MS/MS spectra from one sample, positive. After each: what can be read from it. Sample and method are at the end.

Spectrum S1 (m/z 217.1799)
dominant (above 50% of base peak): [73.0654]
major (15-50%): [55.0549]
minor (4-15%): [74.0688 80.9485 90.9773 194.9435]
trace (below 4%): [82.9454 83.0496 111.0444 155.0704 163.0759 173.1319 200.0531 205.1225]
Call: Ion formula C12H25O3+; adduct and structure open. Retention time: 6.5 min.
Annotated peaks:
m/z 73.0654 C4H9O+
m/z 55.0549 C4H7+

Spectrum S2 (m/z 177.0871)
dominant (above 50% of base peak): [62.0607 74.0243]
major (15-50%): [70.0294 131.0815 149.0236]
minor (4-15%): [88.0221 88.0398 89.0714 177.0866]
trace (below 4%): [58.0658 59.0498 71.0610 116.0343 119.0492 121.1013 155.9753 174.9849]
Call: Likely formula C6H12N2O4 ([M+H]+, ion C6H13N2O4+). Class: Carboxylic acids and derivatives. Retention time: 6.6 min.
Annotated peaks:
m/z 177.0866 precursor
m/z 131.0815 C5H11N2O2+ (loss of CH2O2)
m/z 89.0714 C3H9N2O+ (loss of C3H4O3)
m/z 88.0398 C3H6NO2+ (loss of C3H7NO2)
m/z 74.0243 C2H4NO2+
m/z 70.0294 C3H4NO+
m/z 62.0607 C2H8NO+

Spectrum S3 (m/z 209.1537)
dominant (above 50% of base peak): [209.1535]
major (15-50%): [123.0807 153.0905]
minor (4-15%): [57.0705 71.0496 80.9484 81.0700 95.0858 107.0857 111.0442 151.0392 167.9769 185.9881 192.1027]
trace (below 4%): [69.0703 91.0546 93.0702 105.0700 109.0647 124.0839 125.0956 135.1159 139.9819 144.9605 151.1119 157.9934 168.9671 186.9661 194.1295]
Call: Ion formula C13H21O2+; adduct and structure open. Retention time: 6.8 min.
Annotated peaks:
m/z 209.1535 precursor
m/z 153.0905 C9H13O2+ (loss of C4H8)
m/z 151.1119 C10H15O+ (loss of C3H6O)
m/z 125.0956 C8H13O+ (loss of C5H8O)
m/z 123.0807 C8H11O+ (loss of C5H10O)
m/z 111.0442 C6H7O2+ (loss of C7H14)
m/z 109.0647 C7H9O+
m/z 107.0857 C8H11+
m/z 105.0700 C8H9+
m/z 95.0858 C7H11+
m/z 93.0702 C7H9+
m/z 91.0546 C7H7+
m/z 81.0700 C6H9+
m/z 71.0496 C4H7O+
m/z 69.0703 C5H9+
m/z 57.0705 C4H9+
Possible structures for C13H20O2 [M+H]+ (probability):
CC(=O)C=CC12OC1(C)CCCC2(C)C, p=0.32
(2,7,7-trimethyl-6-bicyclo[3.1.1]hept-2-enyl) propanoate, CCC(=O)OC1C2CC=C(C)C1C2(C)C, p=0.04
something else, p=0.64

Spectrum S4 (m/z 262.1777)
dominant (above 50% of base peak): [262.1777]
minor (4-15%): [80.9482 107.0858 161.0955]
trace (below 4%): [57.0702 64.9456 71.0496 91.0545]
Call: Ion formula C14H25NNaO2+; adduct and structure open. This ion alone may not settle the call. Retention time: 6.5 min.
Annotated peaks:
m/z 262.1777 precursor
m/z 161.0955 C11H13O+
m/z 107.0858 C8H11+
m/z 91.0545 C7H7+
m/z 71.0496 C4H7O+
m/z 57.0702 C4H9+

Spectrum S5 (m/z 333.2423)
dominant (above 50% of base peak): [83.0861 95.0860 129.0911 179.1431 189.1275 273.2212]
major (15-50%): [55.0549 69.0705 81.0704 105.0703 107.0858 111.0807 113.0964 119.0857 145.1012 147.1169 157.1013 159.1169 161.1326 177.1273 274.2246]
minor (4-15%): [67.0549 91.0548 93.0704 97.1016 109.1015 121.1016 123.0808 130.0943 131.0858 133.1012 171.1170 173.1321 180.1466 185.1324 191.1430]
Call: Ion formula C21H33O3+; adduct and structure open. Retention time: 6.7 min.
Annotated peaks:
m/z 273.2212 C19H29O+ (loss of C2H4O2)
m/z 191.1430 C13H19O+
m/z 189.1275 C13H17O+
m/z 185.1324 C14H17+
m/z 179.1431 C12H19O+
m/z 177.1273 C12H17O+
m/z 173.1321 C13H17+
m/z 171.1170 C13H15+
m/z 161.1326 C12H17+
m/z 159.1169 C12H15+
m/z 157.1013 C12H13+
m/z 147.1169 C11H15+
m/z 145.1012 C11H13+
m/z 133.1012 C10H13+
m/z 131.0858 C10H11+
m/z 129.0911 C7H13O2+
m/z 123.0808 C8H11O+
m/z 121.1016 C9H13+
m/z 119.0857 C9H11+
m/z 113.0964 C7H13O+
m/z 111.0807 C7H11O+
m/z 109.1015 C8H13+
m/z 107.0858 C8H11+
m/z 105.0703 C8H9+
m/z 97.1016 C7H13+
m/z 95.0860 C7H11+
m/z 93.0704 C7H9+
m/z 91.0548 C7H7+
m/z 83.0861 C6H11+
m/z 81.0704 C6H9+
m/z 69.0705 C5H9+
m/z 67.0549 C5H7+
m/z 55.0549 C4H7+

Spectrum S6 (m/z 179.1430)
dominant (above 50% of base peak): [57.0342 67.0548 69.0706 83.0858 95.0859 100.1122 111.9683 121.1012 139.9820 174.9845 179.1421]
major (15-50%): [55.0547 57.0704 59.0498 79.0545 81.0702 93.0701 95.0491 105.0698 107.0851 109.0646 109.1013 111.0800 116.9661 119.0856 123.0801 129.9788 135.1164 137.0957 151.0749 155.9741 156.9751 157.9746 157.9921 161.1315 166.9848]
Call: Ion formula C12H19O+; adduct and structure open. Retention time: 6.7 min.
Annotated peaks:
m/z 179.1421 precursor
m/z 137.0957 C9H13O+ (loss of C3H6)
m/z 135.1164 C10H15+ (loss of C2H4O)
m/z 123.0801 C8H11O+ (loss of C4H8)
m/z 121.1012 C9H13+ (loss of C3H6O)
m/z 119.0856 C9H11+ (loss of C3H8O)
m/z 111.0800 C7H11O+ (loss of C5H8)
m/z 109.1013 C8H13+ (loss of C4H6O)
m/z 109.0646 C7H9O+ (loss of C5H10)
m/z 107.0851 C8H11+ (loss of C4H8O)
m/z 105.0698 C8H9+ (loss of C4H10O)
m/z 95.0859 C7H11+ (loss of C5H8O)
m/z 95.0491 C6H7O+ (loss of C6H12)
m/z 93.0701 C7H9+ (loss of C5H10O)
m/z 83.0858 C6H11+ (loss of C6H8O)
m/z 81.0702 C6H9+ (loss of C6H10O)
m/z 79.0545 C6H7+
m/z 69.0706 C5H9+
m/z 67.0548 C5H7+
m/z 59.0498 C3H7O+
m/z 57.0704 C4H9+
m/z 57.0342 C3H5O+
m/z 55.0547 C4H7+

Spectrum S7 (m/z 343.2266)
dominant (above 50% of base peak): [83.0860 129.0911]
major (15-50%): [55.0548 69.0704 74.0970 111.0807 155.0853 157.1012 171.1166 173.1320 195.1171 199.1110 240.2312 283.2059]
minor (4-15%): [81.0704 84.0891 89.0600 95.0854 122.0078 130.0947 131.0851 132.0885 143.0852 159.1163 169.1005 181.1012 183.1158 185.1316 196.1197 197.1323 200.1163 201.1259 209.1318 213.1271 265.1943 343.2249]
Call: Ion formula C22H31O3+; adduct and structure open. Retention time: 6.7 min.
Annotated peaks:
m/z 343.2249 precursor
m/z 283.2059 C20H27O+ (loss of C2H4O2)
m/z 213.1271 C15H17O+
m/z 197.1323 C15H17+
m/z 195.1171 C15H15+
m/z 181.1012 C14H13+
m/z 173.1320 C13H17+
m/z 171.1166 C13H15+
m/z 159.1163 C12H15+
m/z 157.1012 C12H13+
m/z 155.0853 C12H11+
m/z 143.0852 C11H11+
m/z 131.0851 C10H11+
m/z 129.0911 C7H13O2+
m/z 111.0807 C7H11O+
m/z 95.0854 C7H11+
m/z 83.0860 C6H11+
m/z 81.0704 C6H9+
m/z 69.0704 C5H9+
m/z 55.0548 C4H7+

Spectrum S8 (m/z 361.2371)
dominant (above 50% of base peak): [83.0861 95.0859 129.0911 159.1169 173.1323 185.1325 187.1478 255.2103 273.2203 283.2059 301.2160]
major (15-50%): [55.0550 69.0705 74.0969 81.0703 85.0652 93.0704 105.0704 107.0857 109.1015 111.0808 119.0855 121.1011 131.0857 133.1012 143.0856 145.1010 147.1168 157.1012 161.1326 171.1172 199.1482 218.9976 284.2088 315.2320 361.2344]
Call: Ion formula C22H33O4+; adduct and structure open. Retention time: 6.7 min.
Annotated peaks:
m/z 361.2344 precursor
m/z 315.2320 C21H31O2+ (loss of CH2O2)
m/z 301.2160 C20H29O2+ (loss of C2H4O2)
m/z 283.2059 C20H27O+ (loss of C2H6O3)
m/z 255.2103 C19H27+
m/z 199.1482 C15H19+
m/z 187.1478 C14H19+
m/z 185.1325 C14H17+
m/z 173.1323 C13H17+
m/z 171.1172 C13H15+
m/z 161.1326 C12H17+
m/z 159.1169 C12H15+
m/z 157.1012 C12H13+
m/z 147.1168 C11H15+
m/z 145.1010 C11H13+
m/z 143.0856 C11H11+
m/z 133.1012 C10H13+
m/z 131.0857 C10H11+
m/z 129.0911 C7H13O2+
m/z 121.1011 C9H13+
m/z 119.0855 C9H11+
m/z 111.0808 C7H11O+
m/z 109.1015 C8H13+
m/z 107.0857 C8H11+
m/z 105.0704 C8H9+
m/z 95.0859 C7H11+
m/z 93.0704 C7H9+
m/z 85.0652 C5H9O+
m/z 83.0861 C6H11+
m/z 81.0703 C6H9+
m/z 69.0705 C5H9+
m/z 55.0550 C4H7+

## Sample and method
Source given for the study: environmental samples
Mass spectrometer: Q Exactive HF
Preparation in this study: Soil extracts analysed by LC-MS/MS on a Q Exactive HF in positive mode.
Setting: forest
Method: positive mode LC-MS/MS, Q Exactive HF
Material: forest soil
Data set: Tuebingen Forest Soil Meta-Metabolome
Keywords: Soil, Meta-Metabolome
